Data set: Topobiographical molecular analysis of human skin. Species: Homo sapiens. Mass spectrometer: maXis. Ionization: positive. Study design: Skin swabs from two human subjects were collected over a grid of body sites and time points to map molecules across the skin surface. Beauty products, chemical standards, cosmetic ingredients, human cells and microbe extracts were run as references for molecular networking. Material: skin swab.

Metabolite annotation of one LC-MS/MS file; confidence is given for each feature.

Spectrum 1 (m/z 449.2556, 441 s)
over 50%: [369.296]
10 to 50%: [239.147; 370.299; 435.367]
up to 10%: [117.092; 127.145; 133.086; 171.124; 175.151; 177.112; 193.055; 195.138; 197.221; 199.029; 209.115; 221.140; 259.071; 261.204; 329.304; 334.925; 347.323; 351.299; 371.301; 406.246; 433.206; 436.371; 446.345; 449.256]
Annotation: Ion C20H42NaO7S+, likely [M+Na]+ of C20H42O7S; structure open.
Possible structures for C20H42O7S [M+Na]+ (probability): 2-[2-(2-tetradecoxyethoxy)ethoxy]ethyl hydrogen sulfate, CCCCCCCCCCCCCCOCCOCCOCCOS(=O)(=O)O (30%); something else (70%)
Peaks: 449.256 = C20H42NaO7S+ (precursor); 369.296 = C20H42NaO4+ loss of SO3; 133.086 = C6H13O3+

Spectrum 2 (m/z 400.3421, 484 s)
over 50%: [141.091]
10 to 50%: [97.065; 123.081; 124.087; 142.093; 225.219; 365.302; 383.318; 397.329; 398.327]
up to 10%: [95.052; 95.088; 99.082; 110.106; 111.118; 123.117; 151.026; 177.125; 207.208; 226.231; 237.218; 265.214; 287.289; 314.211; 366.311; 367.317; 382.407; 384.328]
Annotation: Ion C23H46NO4+, likely [M+NH4]+ of C23H42O4; structure open.
Peaks: 365.302 = C23H41O3+ loss of H2O + NH3; 225.219 = C15H29O+; 141.091 = C8H13O2+; 123.117 = C9H15+; 123.081 = C8H11O+; 97.065 = C6H9O+

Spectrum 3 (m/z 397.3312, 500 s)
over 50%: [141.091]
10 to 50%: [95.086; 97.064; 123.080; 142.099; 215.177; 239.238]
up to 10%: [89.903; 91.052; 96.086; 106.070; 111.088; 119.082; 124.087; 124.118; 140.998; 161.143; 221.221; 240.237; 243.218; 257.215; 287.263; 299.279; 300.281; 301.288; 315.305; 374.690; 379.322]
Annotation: Composition C24H45O4+; not identified further.
Peaks: 379.322 = C24H43O3+ loss of H2O; 315.305 = C23H39+ loss of CH6O4; 301.288 = C22H37+ loss of C2H8O4; 215.177 = C16H23+; 141.091 = C8H13O2+; 123.080 = C8H11O+; 97.064 = C6H9O+; 95.086 = C7H11+; 91.052 = C7H7+

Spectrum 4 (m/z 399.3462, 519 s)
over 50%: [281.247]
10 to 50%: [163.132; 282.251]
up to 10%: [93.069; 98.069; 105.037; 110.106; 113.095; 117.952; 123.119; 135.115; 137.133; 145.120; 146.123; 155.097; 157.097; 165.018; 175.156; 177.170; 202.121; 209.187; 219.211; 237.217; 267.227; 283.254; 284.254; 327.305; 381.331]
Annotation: Ion C24H47O4+, likely [M+H]+ of C24H46O4; structure open. Class: Fatty Acyls.
Possible structures for C24H46O4 [M+H]+ (probability): CCCCCCC=CCCCCCCCC(=O)OCCOCCOCCCC (in silico) (21%); something else (79%)
Peaks: 381.331 = C24H45O3+ loss of H2O; 327.305 = C24H39+ loss of H8O4; 281.247 = C18H33O2+; 237.217 = C16H29O+; 219.211 = C16H27+; 209.187 = C14H25O+; 163.132 = C8H19O3+; 145.120 = C8H17O2+; 137.133 = C10H17+; 135.115 = C10H15+; 113.095 = C7H13O+; 93.069 = C7H9+
